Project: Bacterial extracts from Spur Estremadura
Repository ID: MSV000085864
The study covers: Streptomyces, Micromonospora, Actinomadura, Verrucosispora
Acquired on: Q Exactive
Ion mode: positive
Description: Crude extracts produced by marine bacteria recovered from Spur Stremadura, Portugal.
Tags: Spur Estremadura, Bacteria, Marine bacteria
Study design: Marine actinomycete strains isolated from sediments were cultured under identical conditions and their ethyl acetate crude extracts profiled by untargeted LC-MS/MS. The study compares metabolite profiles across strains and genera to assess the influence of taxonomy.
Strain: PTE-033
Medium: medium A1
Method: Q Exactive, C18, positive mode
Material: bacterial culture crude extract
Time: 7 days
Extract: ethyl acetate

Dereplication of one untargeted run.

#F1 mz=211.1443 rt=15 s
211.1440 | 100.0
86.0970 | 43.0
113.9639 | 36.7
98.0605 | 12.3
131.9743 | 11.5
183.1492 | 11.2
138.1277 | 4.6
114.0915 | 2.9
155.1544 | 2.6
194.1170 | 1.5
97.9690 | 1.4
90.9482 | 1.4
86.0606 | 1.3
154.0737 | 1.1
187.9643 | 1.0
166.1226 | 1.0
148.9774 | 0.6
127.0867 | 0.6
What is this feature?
C11H19N2O2+; most likely C11H18N2O2 as [M+H]+. No structure assigned. Likely class: Carboxylic acids and derivatives.
Assigned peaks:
211.1440: C11H19N2O2+ (precursor)
183.1492: C10H19N2O+ loss of CO
155.1544: C9H19N2+ loss of C2O2
138.1277: C9H16N+ loss of C2H3NO2
114.0915: C6H12NO+ loss of C5H7NO
98.0605: C5H8NO+ loss of C6H11NO
86.0970: C5H12N+ loss of C6H7NO2

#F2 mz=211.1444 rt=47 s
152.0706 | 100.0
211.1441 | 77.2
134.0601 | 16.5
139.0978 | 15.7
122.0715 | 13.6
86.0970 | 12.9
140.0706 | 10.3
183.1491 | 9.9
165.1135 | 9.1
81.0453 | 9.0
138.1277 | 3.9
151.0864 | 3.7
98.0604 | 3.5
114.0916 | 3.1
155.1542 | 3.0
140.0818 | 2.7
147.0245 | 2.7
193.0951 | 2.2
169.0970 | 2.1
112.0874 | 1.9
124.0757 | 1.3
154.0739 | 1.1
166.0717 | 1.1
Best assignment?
C11H19N2O2+; most likely C11H18N2O2 as [M+H]+. No structure assigned. Likely class: Carboxylic acids and derivatives.
Chance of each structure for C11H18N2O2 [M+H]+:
0.36 Cyclo(proline-leucine), CC(C)CC1NC(=O)C2CCCN2C1=O
0.64 something else
Assigned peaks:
211.1441: C11H19N2O2+ (precursor)
183.1491: C10H19N2O+ loss of CO
152.0706: C8H10NO2+ loss of C3H9N
140.0706: C7H10NO2+ loss of C4H9N
134.0601: C8H8NO+ loss of C3H11NO
86.0970: C5H12N+ loss of C6H7NO2
81.0453: C4H5N2+ loss of C7H14O2

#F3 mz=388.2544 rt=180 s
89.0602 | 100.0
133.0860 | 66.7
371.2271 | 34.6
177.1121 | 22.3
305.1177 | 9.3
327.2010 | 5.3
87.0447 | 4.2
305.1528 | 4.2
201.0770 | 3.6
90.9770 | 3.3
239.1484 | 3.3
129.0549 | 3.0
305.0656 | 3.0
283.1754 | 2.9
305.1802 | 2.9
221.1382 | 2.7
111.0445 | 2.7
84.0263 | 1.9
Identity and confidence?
[M+NH4]+ of C16H34O9: Octaethylene glycol, OCCOCCOCCOCCOCCOCCOCCOCCO. Likely class: Organooxygen compounds.
Chance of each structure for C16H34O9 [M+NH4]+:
0.90 Octaethylene glycol, OCCOCCOCCOCCOCCOCCOCCOCCO
0.10 something else
Assigned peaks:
371.2271: C16H35O9+ loss of NH3
327.2010: C14H31O8+ loss of C2H7NO
177.1121: C8H17O4+
133.0860: C6H13O3+
89.0602: C4H9O2+
87.0447: C4H7O2+

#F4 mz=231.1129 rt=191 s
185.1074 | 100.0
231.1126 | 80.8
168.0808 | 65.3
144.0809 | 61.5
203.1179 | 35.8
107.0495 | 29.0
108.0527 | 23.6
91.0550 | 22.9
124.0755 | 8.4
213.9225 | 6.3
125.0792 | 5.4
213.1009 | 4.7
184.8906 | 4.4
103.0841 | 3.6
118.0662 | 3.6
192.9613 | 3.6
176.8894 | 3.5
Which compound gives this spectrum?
The ion is C13H15N2O2+.
Chance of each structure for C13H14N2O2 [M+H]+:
0.07 Tetrahydroharman-3-carboxylic acid, CC1NC(C(=O)O)Cc2c1[nH]c1ccccc21
0.06 N-[2-(1H-indol-3-yl)ethyl]-2-oxopropanamide, CC(=O)C(=O)NCCc1c[nH]c2ccccc12
0.87 something else
Assigned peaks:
231.1126: C13H15N2O2+ (precursor)
213.1009: C13H13N2O+ loss of H2O
203.1179: C12H15N2O+ loss of CO
185.1074: C12H13N2+ loss of CH2O2
168.0808: C12H10N+ loss of CH5NO2
144.0809: C10H10N+ loss of C3H5NO2
124.0755: C7H10NO+ loss of C6H5NO
107.0495: C7H7O+ loss of C6H8N2O
91.0550: C7H7+ loss of C6H8N2O2

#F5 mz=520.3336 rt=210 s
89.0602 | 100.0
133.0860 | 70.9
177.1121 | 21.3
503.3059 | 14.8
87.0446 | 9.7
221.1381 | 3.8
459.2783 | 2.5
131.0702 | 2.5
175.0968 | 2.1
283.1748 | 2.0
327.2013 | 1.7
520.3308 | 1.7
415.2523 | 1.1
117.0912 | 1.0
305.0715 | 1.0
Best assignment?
[M+NH4]+ of C22H46O12: undecaethylene glycol, OCCOCCOCCOCCOCCOCCOCCOCCOCCOCCOCCO. Likely class: Organooxygen compounds.
Chance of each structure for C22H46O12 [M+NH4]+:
0.96 undecaethylene glycol, OCCOCCOCCOCCOCCOCCOCCOCCOCCOCCOCCO
0.04 something else
Assigned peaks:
520.3308: C22H50NO12+ (precursor)
503.3059: C22H47O12+ loss of NH3
177.1121: C8H17O4+
133.0860: C6H13O3+
89.0602: C4H9O2+
87.0446: C4H7O2+

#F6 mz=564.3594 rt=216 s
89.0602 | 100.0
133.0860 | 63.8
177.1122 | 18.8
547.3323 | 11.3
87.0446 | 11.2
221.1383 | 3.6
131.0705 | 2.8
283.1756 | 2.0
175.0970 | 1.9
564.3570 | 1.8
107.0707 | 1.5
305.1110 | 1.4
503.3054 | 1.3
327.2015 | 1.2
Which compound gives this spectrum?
[M+NH4]+ of C24H50O13: dodecaethylene glycol, OCCOCCOCCOCCOCCOCCOCCOCCOCCOCCOCCOCCO. Likely class: Organooxygen compounds.
Chance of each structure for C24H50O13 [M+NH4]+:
0.97 dodecaethylene glycol, OCCOCCOCCOCCOCCOCCOCCOCCOCCOCCOCCOCCO
0.03 something else
Assigned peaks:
564.3570: C24H54NO13+ (precursor)
547.3323: C24H51O13+ loss of NH3
177.1122: C8H17O4+
133.0860: C6H13O3+
89.0602: C4H9O2+
87.0446: C4H7O2+

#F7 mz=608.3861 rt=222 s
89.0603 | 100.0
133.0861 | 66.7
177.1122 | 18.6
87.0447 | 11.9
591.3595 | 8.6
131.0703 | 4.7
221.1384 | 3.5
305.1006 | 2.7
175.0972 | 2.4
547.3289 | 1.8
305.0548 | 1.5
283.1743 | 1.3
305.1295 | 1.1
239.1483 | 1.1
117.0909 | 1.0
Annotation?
[M+NH4]+ of C26H54O14: HO-PEG13-OH, OCCOCCOCCOCCOCCOCCOCCOCCOCCOCCOCCOCCOCCO. Likely class: Organooxygen compounds.
Chance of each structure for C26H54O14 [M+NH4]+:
0.97 HO-PEG13-OH, OCCOCCOCCOCCOCCOCCOCCOCCOCCOCCOCCOCCOCCO
0.03 something else
Assigned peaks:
591.3595: C26H55O14+ loss of NH3
177.1122: C8H17O4+
133.0861: C6H13O3+
131.0703: C6H11O3+
89.0603: C4H9O2+
87.0447: C4H7O2+

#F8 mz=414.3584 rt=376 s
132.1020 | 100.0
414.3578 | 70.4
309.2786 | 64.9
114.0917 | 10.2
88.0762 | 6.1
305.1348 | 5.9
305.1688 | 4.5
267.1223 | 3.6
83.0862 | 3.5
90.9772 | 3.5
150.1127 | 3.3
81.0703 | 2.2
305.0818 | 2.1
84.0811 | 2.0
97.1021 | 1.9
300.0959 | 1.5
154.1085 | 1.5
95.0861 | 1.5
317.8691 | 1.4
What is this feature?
The ion is C24H48NO4+. Likely class: Fatty Acyls.
Assigned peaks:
414.3578: C24H48NO4+ (precursor)
309.2786: C20H37O2+ loss of C4H11NO2
132.1020: C6H14NO2+
114.0917: C6H12NO+
88.0762: C4H10NO+

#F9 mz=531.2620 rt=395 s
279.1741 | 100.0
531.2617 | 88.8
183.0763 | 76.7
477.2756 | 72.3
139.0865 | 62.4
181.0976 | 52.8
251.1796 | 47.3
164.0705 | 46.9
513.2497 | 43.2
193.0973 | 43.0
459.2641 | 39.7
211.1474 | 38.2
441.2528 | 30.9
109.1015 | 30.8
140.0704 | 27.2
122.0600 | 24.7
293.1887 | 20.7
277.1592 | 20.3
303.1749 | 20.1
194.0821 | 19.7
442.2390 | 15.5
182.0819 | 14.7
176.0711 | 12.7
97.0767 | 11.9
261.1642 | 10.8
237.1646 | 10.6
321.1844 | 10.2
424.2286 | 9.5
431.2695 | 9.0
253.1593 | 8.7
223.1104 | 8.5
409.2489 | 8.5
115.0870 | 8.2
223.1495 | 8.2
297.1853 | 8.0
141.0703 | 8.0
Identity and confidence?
C29H40ClN2O5+; most likely C29H39ClN2O5 as [M+H]+. No structure assigned. Likely class: Prenol lipids.
Chance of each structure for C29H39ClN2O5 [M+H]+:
0.25 capsimycin D, CCC1C(C)CC2C3CC4C=CC(=O)C5=C(O)C(CCCNC(=O)C=CCC4C3C(O)C(Cl)C12)NC5=O
0.12 pactamide F, CCC1CC2CC3C4CC=CC(=O)NCCCC5NC(=O)C(=C5O)C(=O)C=CC4CCC3C2C1(O)CCl
0.63 something else
Assigned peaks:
531.2617: C29H40ClN2O5+ (precursor)
513.2497: C29H38ClN2O4+ loss of H2O
477.2756: C29H37N2O4+ loss of H3ClO
223.1495: C17H19+
211.1474: C16H19+
194.0821: C10H12NO3+
182.0819: C9H12NO3+
176.0711: C10H10NO2+
164.0705: C9H10NO2+
141.0703: C11H9+
140.0704: C7H10NO2+
139.0865: C7H11N2O+
122.0600: C7H8NO+
115.0870: C5H11N2O+
109.1015: C8H13+
97.0767: C5H9N2+

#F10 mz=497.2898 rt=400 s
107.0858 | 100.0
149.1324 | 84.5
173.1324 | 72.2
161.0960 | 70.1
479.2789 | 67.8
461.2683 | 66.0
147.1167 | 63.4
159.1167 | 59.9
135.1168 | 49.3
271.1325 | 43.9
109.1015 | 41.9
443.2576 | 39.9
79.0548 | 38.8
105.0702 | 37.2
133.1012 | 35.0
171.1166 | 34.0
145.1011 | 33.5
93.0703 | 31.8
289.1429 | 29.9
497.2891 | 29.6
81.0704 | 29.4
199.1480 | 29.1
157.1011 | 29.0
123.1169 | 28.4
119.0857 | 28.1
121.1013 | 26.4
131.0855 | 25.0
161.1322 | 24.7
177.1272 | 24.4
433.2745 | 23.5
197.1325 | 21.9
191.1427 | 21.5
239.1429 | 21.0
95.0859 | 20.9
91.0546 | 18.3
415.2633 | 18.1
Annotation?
The ion is C30H41O6+.
Assigned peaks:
497.2891: C30H41O6+ (precursor)
479.2789: C30H39O5+ loss of H2O
461.2683: C30H37O4+ loss of 2 H2O
443.2576: C30H35O3+ loss of 3 H2O
433.2745: C29H37O3+ loss of CH2O2 + H2O
415.2633: C29H35O2+ loss of CH6O4
289.1429: C17H21O4+
271.1325: C17H19O3+
239.1429: C17H19O+
199.1480: C15H19+
197.1325: C15H17+
191.1427: C13H19O+
177.1272: C12H17O+
173.1324: C13H17+
171.1166: C13H15+
161.1322: C12H17+
161.0960: C11H13O+
159.1167: C12H15+
157.1011: C12H13+
149.1324: C11H17+
147.1167: C11H15+
145.1011: C11H13+
135.1168: C10H15+
133.1012: C10H13+
131.0855: C10H11+
123.1169: C9H15+
121.1013: C9H13+
119.0857: C9H11+
109.1015: C8H13+
107.0858: C8H11+
105.0702: C8H9+
95.0859: C7H11+
93.0703: C7H9+
91.0546: C7H7+
81.0704: C6H9+
79.0548: C6H7+

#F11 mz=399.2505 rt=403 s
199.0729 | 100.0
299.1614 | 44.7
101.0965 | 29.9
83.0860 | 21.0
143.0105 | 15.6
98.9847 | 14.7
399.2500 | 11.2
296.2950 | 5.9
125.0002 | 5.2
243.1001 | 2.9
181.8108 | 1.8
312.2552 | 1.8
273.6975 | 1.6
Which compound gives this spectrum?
[M+H]+ of C18H39O7P: Tri(butoxyethyl)phosphate, CCCCOCCOP(=O)(OCCOCCCC)OCCOCCCC. Likely class: Organic phosphoric acids and derivatives.
Chance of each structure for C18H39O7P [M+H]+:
0.90 Tri(butoxyethyl)phosphate, CCCCOCCOP(=O)(OCCOCCCC)OCCOCCCC
0.10 something else
Assigned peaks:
399.2500: C18H40O7P+ (precursor)
299.1614: C12H28O6P+ loss of C6H12O
199.0729: C6H16O5P+
143.0105: C2H8O5P+
125.0002: C2H6O4P+
101.0965: C6H13O+
98.9847: H4O4P+
83.0860: C6H11+

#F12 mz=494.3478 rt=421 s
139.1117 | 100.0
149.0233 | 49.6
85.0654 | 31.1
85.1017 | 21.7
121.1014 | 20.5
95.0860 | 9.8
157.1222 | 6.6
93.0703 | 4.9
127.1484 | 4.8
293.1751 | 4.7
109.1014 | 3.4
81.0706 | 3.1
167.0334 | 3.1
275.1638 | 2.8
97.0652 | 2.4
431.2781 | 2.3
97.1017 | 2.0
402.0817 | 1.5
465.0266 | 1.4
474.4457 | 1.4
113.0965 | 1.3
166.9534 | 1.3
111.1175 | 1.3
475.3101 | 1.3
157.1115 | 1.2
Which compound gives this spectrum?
The ion is C28H48NO6+.
Assigned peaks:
293.1751: C17H25O4+
157.1222: C9H17O2+
149.0233: C8H5O3+
139.1117: C9H15O+
127.1484: C9H19+
121.1014: C9H13+
95.0860: C7H11+
93.0703: C7H9+
85.1017: C6H13+
85.0654: C5H9O+
